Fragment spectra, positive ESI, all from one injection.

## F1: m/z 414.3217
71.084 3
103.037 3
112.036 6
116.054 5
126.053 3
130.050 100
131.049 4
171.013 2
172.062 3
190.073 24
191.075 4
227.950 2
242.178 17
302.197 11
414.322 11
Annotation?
Fragments: 302.197 C15H28NO5+, 242.178 C13H24NO3+, 190.073 C7H12NO5+, 130.050 C5H8NO3+. C23H44NO5+; most likely C23H43NO5 as [M+H]+. No structure assigned. RT = 293 s

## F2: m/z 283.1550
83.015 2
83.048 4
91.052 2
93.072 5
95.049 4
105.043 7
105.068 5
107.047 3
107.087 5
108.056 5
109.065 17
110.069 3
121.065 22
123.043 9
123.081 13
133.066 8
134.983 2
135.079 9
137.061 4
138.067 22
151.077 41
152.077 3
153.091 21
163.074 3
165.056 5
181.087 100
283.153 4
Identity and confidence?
C15H23O5+; most likely C15H22O5 as [M+H]+. No structure assigned. RT = 132 s

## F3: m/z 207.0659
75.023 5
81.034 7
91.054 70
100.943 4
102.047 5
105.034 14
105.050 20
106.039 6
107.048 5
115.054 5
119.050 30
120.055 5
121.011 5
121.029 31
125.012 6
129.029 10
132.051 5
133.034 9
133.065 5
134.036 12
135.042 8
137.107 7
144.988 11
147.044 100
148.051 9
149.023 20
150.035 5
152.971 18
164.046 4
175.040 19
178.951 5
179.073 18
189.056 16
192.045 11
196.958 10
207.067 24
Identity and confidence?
Peaks explained: 147.044 C9H7O2+, 121.029 C7H5O2+, 119.050 C8H7O+, 91.054 C7H7+. The ion is C11H11O4+. RT = 113 s.
Chance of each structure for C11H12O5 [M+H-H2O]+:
- Sinapic acid, COc1cc(C=CC(=O)O)cc(OC)c1O (0.26)
- other (0.74)

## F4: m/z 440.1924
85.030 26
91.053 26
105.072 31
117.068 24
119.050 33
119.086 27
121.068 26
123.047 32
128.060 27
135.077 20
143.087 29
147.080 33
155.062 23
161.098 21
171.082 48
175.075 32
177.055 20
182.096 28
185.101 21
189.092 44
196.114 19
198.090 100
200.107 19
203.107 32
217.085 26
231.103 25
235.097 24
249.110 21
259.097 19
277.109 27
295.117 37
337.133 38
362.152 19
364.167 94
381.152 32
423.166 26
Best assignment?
The ion is C21H30NO9+. Class: Prenol lipids. RT = 176 s

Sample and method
Instrument: Maxis II HD Bruker q-TOF
This injection: run type: standard
Dataset: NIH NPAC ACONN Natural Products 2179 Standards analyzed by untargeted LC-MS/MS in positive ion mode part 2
